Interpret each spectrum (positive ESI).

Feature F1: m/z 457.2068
VS (above 50% of base peak) at m/z 191.143 [C13H19O+], 209.153 [C13H21O2+].
S (15-50%) at m/z 151.112 [C10H15O+].
M (4-15%) at m/z 95.086 [C7H11+], 107.086 [C8H11+], 109.101 [C8H13+], 125.096 [C8H13O+], 133.101 [C10H13+], 135.080 [C9H11O+], 137.096 [C9H13O+], 149.132 [C11H17+], 163.148 [C12H19+], 173.132 [C13H17+], 337.194.
Call: C22H33O10+; most likely C22H32O10 as [M+H]+. No structure assigned. Elutes at 5.1 min.
Structure candidates for C22H32O10 [M+H]+, most likely first: CC1=CC(=O)CC(C)(C)C1C=CC(C)OC1OC(COC(=O)CC(=O)O)C(O)C(O)C1O (in silico), p=0.19; other, p=0.81

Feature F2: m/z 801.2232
VS (above 50% of base peak) at m/z 207.065 [C11H11O4+], 329.065 [C17H13O7+].
M (4-15%) at m/z 175.039 [C10H7O3+], 449.108 [C21H21O11+], 655.166 [C32H31O15+].
W (below 4%) at m/z 85.029, 311.054, 431.096, 475.123, 637.152.
Call: C38H41O19+; most likely C38H40O19 as [M+H]+. No structure assigned. Elutes at 5.3 min.

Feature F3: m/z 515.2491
VS (above 50% of base peak) at m/z 133.101 [C10H13+], 191.143 [C13H19O+].
S (15-50%) at m/z 137.096 [C9H13O+].
M (4-15%) at m/z 85.029 [C4H5O2+], 103.039 [C4H7O3+], 107.086 [C8H11+], 127.039 [C6H7O3+], 145.049 [C6H9O4+], 149.132 [C11H17+], 163.060 [C6H11O5+], 173.132 [C13H17+].
W (below 4%) at m/z 163.148, 209.154, 289.093.
Call: The ion is C25H39O11+. Elutes at 5.2 min.

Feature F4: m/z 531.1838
VS (above 50% of base peak) at m/z 427.172 [C22H28NaO7+], 487.193 [C24H32NaO9+], 531.182 [C25H32NaO11+ (precursor)].
S (15-50%) at m/z 445.182 [C22H30NaO8+].
M (4-15%) at m/z 337.201.
W (below 4%) at m/z 89.087, 337.165.
Call: C25H32NaO11+; most likely C25H32O11 as [M+Na]+. No structure assigned. Elutes at 5.2 min.
Structure candidates for C25H32O11 [M+Na]+, most likely first: COc1cc(CC(CO)C(COC(=O)CC(=O)O)Cc2cc(OC)c(O)c(OC)c2)cc(OC)c1O (in silico), p=0.15; other, p=0.85

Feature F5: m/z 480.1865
VS (above 50% of base peak) at m/z 167.034 [C8H7O4+], 318.133 [C17H20NO5+].
M (4-15%) at m/z 120.110, 135.081 [C9H11O+], 135.117 [C10H15+], 136.120, 144.118, 152.107 [C9H14NO+], 195.138 [C12H19O2+], 318.170 [C18H24NO4+].
Call: C23H30NO10+; most likely C23H29NO10 as [M+H]+. No structure assigned. Elutes at 5.3 min.

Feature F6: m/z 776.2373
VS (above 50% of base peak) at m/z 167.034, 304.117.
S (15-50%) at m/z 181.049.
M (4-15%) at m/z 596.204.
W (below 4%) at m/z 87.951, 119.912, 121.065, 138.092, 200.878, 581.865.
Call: Unassigned. Elutes at 5.2 min.

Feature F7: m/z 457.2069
VS (above 50% of base peak) at m/z 133.101 [C10H13+], 191.143 [C13H19O+].
S (15-50%) at m/z 137.096 [C9H13O+].
M (4-15%) at m/z 107.086 [C8H11+], 127.039 [C6H7O3+], 149.132 [C11H17+], 163.148 [C12H19+], 173.132 [C13H17+], 209.153 [C13H21O2+].
W (below 4%) at m/z 85.029, 135.081, 214.898, 274.196, 295.187.
Call: C22H33O10+; most likely C22H32O10 as [M+H]+. No structure assigned. Elutes at 5.2 min.
Structure candidates for C22H32O10 [M+H]+, most likely first: CC1=CC(=O)CC(C)(C)C1C=CC(C)OC1OC(COC(=O)CC(=O)O)C(O)C(O)C1O (in silico), p=0.19; other, p=0.81

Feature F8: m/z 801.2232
VS (above 50% of base peak) at m/z 207.065 [C11H11O4+], 329.065 [C17H13O7+].
M (4-15%) at m/z 175.039 [C10H7O3+], 449.107 [C21H21O11+], 475.124 [C23H23O11+], 655.165 [C32H31O15+].
W (below 4%) at m/z 431.097.
Call: C38H41O19+; most likely C38H40O19 as [M+H]+. No structure assigned. Likely class: Flavonoids. Elutes at 5.2 min.

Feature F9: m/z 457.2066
VS (above 50% of base peak) at m/z 209.153 [C13H21O2+].
S (15-50%) at m/z 151.112 [C10H15O+].
M (4-15%) at m/z 85.029 [C4H5O2+], 127.039 [C6H7O3+], 145.049 [C6H9O4+], 165.127 [C11H17O+], 191.143 [C13H19O+], 193.159 [C13H21O+].
W (below 4%) at m/z 105.018, 137.097, 149.096, 149.132, 282.138.
Call: The ion is C22H33O10+. Likely class: Fatty Acyls. Elutes at 5.1 min.

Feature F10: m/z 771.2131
VS (above 50% of base peak) at m/z 177.054 [C10H9O3+], 329.065 [C17H13O7+].
M (4-15%) at m/z 145.028 [C9H5O2+], 449.107 [C21H21O11+], 625.153 [C31H29O14+].
W (below 4%) at m/z 85.029, 287.055, 311.055, 431.097, 475.122, 607.147.
Call: The ion is C37H39O18+. Likely class: Flavonoids. Elutes at 5.3 min.

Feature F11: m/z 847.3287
VS (above 50% of base peak) at m/z 351.085 [C20H15O6+], 383.112 [C21H19O7+], 548.189 [C27H32O12+•].
S (15-50%) at m/z 231.065 [C13H11O4+], 357.132 [C20H21O6+], 394.129 [C22H20NO6+], 520.196 [C29H30NO8+], 685.272 [C35H43NO13+•].
M (4-15%) at m/z 121.065 [C8H9O+], 293.081 [C18H13O4+], 383.063 [C16H15O11+], 705.145, 710.245 [C36H40NO14+].
Call: C44H51N2O15+; most likely C44H50N2O15 as [M+H]+. No structure assigned. Elutes at 5.1 min.

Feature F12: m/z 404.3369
VS (above 50% of base peak) at m/z 116.107 [C6H14NO+], 404.336 [C22H46NO5+ (precursor)].
S (15-50%) at m/z 60.045 [C2H6NO+], 386.326 [C22H44NO4+].
M (4-15%) at m/z 278.248, 296.259, 314.268, 332.277, 350.304 [C22H40NO2+], 368.316 [C22H42NO3+].
W (below 4%) at m/z 74.060, 114.092, 337.186, 337.220.
Call: C22H46NO5+; most likely C22H45NO5 as [M+H]+. No structure assigned. Elutes at 5.2 min.

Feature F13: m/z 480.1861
VS (above 50% of base peak) at m/z 167.034 [C8H7O4+], 318.133 [C17H20NO5+].
M (4-15%) at m/z 135.080 [C9H11O+], 152.107 [C9H14NO+].
W (below 4%) at m/z 480.186 [C23H30NO10+ (precursor)].
Call: The ion is C23H30NO10+. Elutes at 5.2 min.

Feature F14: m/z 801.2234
VS (above 50% of base peak) at m/z 207.065 [C11H11O4+], 329.065 [C17H13O7+].
M (4-15%) at m/z 175.039 [C10H7O3+], 449.107 [C21H21O11+], 475.124 [C23H23O11+], 655.165 [C32H31O15+].
W (below 4%) at m/z 85.029, 311.055, 431.097.
Call: C38H41O19+; most likely C38H40O19 as [M+H]+. No structure assigned. Likely class: Flavonoids. Elutes at 5.2 min.

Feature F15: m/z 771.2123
VS (above 50% of base peak) at m/z 177.054 [C10H9O3+], 329.065 [C17H13O7+].
M (4-15%) at m/z 145.028 [C9H5O2+], 431.096 [C21H19O10+], 449.106 [C21H21O11+], 475.123 [C23H23O11+], 625.155 [C31H29O14+].
W (below 4%) at m/z 287.054, 311.055, 607.143.
Call: The ion is C37H39O18+. Likely class: Flavonoids. Elutes at 5.2 min.

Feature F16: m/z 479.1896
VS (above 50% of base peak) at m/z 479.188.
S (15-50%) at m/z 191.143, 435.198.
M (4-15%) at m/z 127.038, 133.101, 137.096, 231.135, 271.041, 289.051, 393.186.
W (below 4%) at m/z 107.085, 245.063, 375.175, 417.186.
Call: No confident match or formula. Elutes at 5.2 min.

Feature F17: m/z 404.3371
VS (above 50% of base peak) at m/z 116.107 [C6H14NO+], 404.336 [C22H46NO5+ (precursor)].
S (15-50%) at m/z 60.045 [C2H6NO+], 386.326 [C22H44NO4+].
M (4-15%) at m/z 278.247, 296.258, 314.268 [C18H36NO3+], 332.281 [C18H38NO4+], 337.235, 350.304 [C22H40NO2+], 368.316 [C22H42NO3+].
W (below 4%) at m/z 74.061, 114.092.
Call: C22H46NO5+; most likely C22H45NO5 as [M+H]+. No structure assigned. Elutes at 5.3 min.

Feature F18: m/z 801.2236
VS (above 50% of base peak) at m/z 207.065 [C11H11O4+], 329.065 [C17H13O7+].
M (4-15%) at m/z 175.039 [C10H7O3+], 449.107 [C21H21O11+], 475.123 [C23H23O11+], 655.164 [C32H31O15+].
W (below 4%) at m/z 311.055, 431.097, 637.153.
Call: C38H41O19+; most likely C38H40O19 as [M+H]+. No structure assigned. Likely class: Flavonoids. Elutes at 5.2 min.

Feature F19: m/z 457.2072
VS (above 50% of base peak) at m/z 133.101 [C10H13+], 191.143 [C13H19O+].
S (15-50%) at m/z 137.096 [C9H13O+], 209.153 [C13H21O2+].
M (4-15%) at m/z 107.086 [C8H11+], 109.101 [C8H13+], 127.039 [C6H7O3+], 135.080 [C9H11O+], 147.118 [C11H15+], 149.132 [C11H17+], 151.111 [C10H15O+], 163.148 [C12H19+], 173.132 [C13H17+], 237.901.
Call: The ion is C22H33O10+. Likely class: Fatty Acyls. Elutes at 5.1 min.

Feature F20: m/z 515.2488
VS (above 50% of base peak) at m/z 209.153 [C13H21O2+].
M (4-15%) at m/z 103.039 [C4H7O3+], 127.039 [C6H7O3+], 137.096 [C9H13O+], 145.049 [C6H9O4+], 151.112 [C10H15O+], 165.127 [C11H17O+].
W (below 4%) at m/z 85.029, 149.133, 191.143, 193.159.
Call: The ion is C25H39O11+. Likely class: Saccharolipids. Elutes at 5.1 min.

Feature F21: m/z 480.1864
VS (above 50% of base peak) at m/z 167.034 [C8H7O4+], 318.133 [C17H20NO5+].
M (4-15%) at m/z 135.080 [C9H11O+], 152.107 [C9H14NO+].
Call: C23H30NO10+; most likely C23H29NO10 as [M+H]+. No structure assigned. Elutes at 5.3 min.

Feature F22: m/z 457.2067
VS (above 50% of base peak) at m/z 191.143 [C13H19O+], 209.153 [C13H21O2+].
S (15-50%) at m/z 151.112 [C10H15O+], 163.148 [C12H19+].
M (4-15%) at m/z 83.050 [C5H7O+], 95.086 [C7H11+], 107.086 [C8H11+], 109.101 [C8H13+], 121.101 [C9H13+], 125.096 [C8H13O+], 135.080 [C9H11O+], 147.117 [C11H15+], 149.132 [C11H17+], 173.132 [C13H17+].
Call: The ion is C22H33O10+. Elutes at 5.1 min.

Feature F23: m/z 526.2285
VS (above 50% of base peak) at m/z 167.070 [C9H11O3+].
S (15-50%) at m/z 163.075 [C10H11O2+], 193.086 [C11H13O3+], 355.153, 405.190 [C22H29O7+].
M (4-15%) at m/z 151.075 [C9H11O2+], 161.060 [C10H9O2+], 177.091 [C11H13O2+], 179.070 [C10H11O3+], 181.086 [C10H13O3+], 233.117 [C14H17O3+], 323.127, 387.180 [C22H27O6+].
W (below 4%) at m/z 187.075.
Call: C25H36NO11+; most likely C25H32O11 as [M+NH4]+. No structure assigned. Likely class: Dibenzylbutane lignans. Elutes at 5.2 min.

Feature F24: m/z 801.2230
VS (above 50% of base peak) at m/z 207.065 [C11H11O4+], 329.065 [C17H13O7+].
M (4-15%) at m/z 175.039 [C10H7O3+], 449.107 [C21H21O11+], 655.164 [C32H31O15+].
W (below 4%) at m/z 85.029, 311.054, 431.097, 475.123, 637.154.
Call: C38H41O19+; most likely C38H40O19 as [M+H]+. No structure assigned. Likely class: Flavonoids. Elutes at 5.2 min.

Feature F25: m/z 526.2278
VS (above 50% of base peak) at m/z 167.070 [C9H11O3+].
S (15-50%) at m/z 163.075 [C10H11O2+], 193.085 [C11H13O3+], 355.154, 387.178, 405.189.
M (4-15%) at m/z 161.060 [C10H9O2+], 177.091 [C11H13O2+], 179.071 [C10H11O3+], 181.085 [C10H13O3+], 201.091 [C13H13O2+], 233.116 [C14H17O3+], 263.108 [C18H15O2+], 505.875.
Call: C25H36NO11+; most likely C25H32O11 as [M+NH4]+. No structure assigned. Likely class: Dibenzylbutane lignans. Elutes at 5.2 min.

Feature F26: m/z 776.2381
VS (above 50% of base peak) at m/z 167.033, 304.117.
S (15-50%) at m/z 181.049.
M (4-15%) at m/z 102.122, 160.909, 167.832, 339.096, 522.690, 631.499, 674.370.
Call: Unknown. Elutes at 5.2 min.

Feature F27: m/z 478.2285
VS (above 50% of base peak) at m/z 127.039 [C6H7O3+], 135.117 [C10H15+], 195.138 [C12H19O2+].
S (15-50%) at m/z 85.029 [C4H5O2+], 105.018 [C3H5O4+], 109.029 [C6H5O2+], 145.049 [C6H9O4+], 177.127 [C12H17O+], 231.050 [C9H11O7+].
M (4-15%) at m/z 87.008 [C3H3O3+], 97.029 [C5H5O2+], 125.060 [C7H9O2+], 139.075 [C8H11O2+], 159.029 [C6H7O5+].
Call: C21H36NO11+; most likely C21H32O11 as [M+NH4]+. No structure assigned. Elutes at 5.3 min.
Structure candidates for C21H32O11 [M+NH4]+, most likely first: CCC=CCC1C(CC(=O)O)CCC1OC1OC(COC(=O)CC(=O)O)C(O)C(O)C1O (in silico), p=0.12; other, p=0.88

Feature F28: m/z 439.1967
VS (above 50% of base peak) at m/z 133.101 [C10H13+], 191.143 [C13H19O+].
S (15-50%) at m/z 137.096 [C9H13O+].
M (4-15%) at m/z 107.086 [C8H11+], 135.080 [C9H11O+], 149.096 [C10H13O+], 149.132 [C11H17+], 163.148 [C12H19+], 173.133 [C13H17+].
W (below 4%) at m/z 69.034, 95.049, 109.101, 121.101, 127.039.
Call: The ion is C22H31O9+. Elutes at 5.2 min.

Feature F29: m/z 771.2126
VS (above 50% of base peak) at m/z 177.054 [C10H9O3+], 329.065 [C17H13O7+].
M (4-15%) at m/z 145.028 [C9H5O2+], 287.054 [C15H11O6+], 625.156 [C31H29O14+].
W (below 4%) at m/z 71.050, 85.029, 266.928, 268.722, 311.054, 388.065, 431.097, 475.122, 637.167.
Call: The ion is C37H39O18+. Elutes at 5.2 min.

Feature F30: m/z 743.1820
VS (above 50% of base peak) at m/z 205.049 [C11H9O4+], 249.075 [C13H13O5+], 329.065 [C17H13O7+].
S (15-50%) at m/z 263.055 [C13H11O6+], 295.081 [C14H15O7+].
M (4-15%) at m/z 206.057, 207.065 [C11H11O4+], 299.055 [C16H11O6+], 311.054 [C17H11O6+], 353.066 [C19H13O7+], 395.072, 697.173, 743.176 [C35H35O18+ (precursor)].
W (below 4%) at m/z 529.293.
Call: C35H35O18+; most likely C35H34O18 as [M+H]+. No structure assigned. Likely class: Flavonoids. Elutes at 5.1 min.

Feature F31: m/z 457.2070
VS (above 50% of base peak) at m/z 191.143 [C13H19O+], 209.153 [C13H21O2+].
S (15-50%) at m/z 151.112 [C10H15O+].
M (4-15%) at m/z 95.086 [C7H11+], 107.086 [C8H11+], 109.101 [C8H13+], 121.101 [C9H13+], 125.096 [C8H13O+], 133.101 [C10H13+], 135.080 [C9H11O+], 149.132 [C11H17+], 163.148 [C12H19+], 173.132 [C13H17+], 337.180.
Call: C22H33O10+; most likely C22H32O10 as [M+H]+. No structure assigned. Elutes at 5.1 min.
Structure candidates for C22H32O10 [M+H]+, most likely first: CC1=CC(=O)CC(C)(C)C1C=CC(C)OC1OC(COC(=O)CC(=O)O)C(O)C(O)C1O (in silico), p=0.14; other, p=0.86

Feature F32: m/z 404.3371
VS (above 50% of base peak) at m/z 116.107 [C6H14NO+], 404.336 [C22H46NO5+ (precursor)].
S (15-50%) at m/z 60.045 [C2H6NO+], 386.326 [C22H44NO4+].
M (4-15%) at m/z 278.247, 296.259, 314.268 [C18H36NO3+], 332.278, 350.305 [C22H40NO2+], 368.315 [C22H42NO3+].
W (below 4%) at m/z 114.092, 337.182, 337.219.
Call: C22H46NO5+; most likely C22H45NO5 as [M+H]+. No structure assigned. Elutes at 5.3 min.

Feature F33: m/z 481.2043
VS (above 50% of base peak) at m/z 481.204 [C22H34NaO10+ (precursor)].
S (15-50%) at m/z 437.214 [C21H34NaO8+].
M (4-15%) at m/z 233.151 [C13H22NaO2+], 395.203 [C19H32NaO7+].
W (below 4%) at m/z 53.076, 60.028, 74.956, 154.805, 271.041 [C9H12NaO8+], 289.052 [C9H14NaO9+], 370.239, 377.193 [C19H30NaO6+], 419.203 [C21H32NaO7+], 470.048.
Call: C22H34NaO10+; most likely C22H34O10 as [M+Na]+. No structure assigned. Elutes at 5.2 min.
Structure candidates for C22H34O10 [M+Na]+, most likely first: CC1=CC(=O)CC(C)(C)C1CCC(C)OC1OC(COC(=O)CC(=O)O)C(O)C(O)C1O, p=0.35; other, p=0.65

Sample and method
Species: Piper nigrum
MS platform: Orbitrap Fusion
Study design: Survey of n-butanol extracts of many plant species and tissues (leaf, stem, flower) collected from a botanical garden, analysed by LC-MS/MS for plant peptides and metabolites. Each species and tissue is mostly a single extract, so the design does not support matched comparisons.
Material: stem
Setting: botanical garden, adult live plants
Dataset: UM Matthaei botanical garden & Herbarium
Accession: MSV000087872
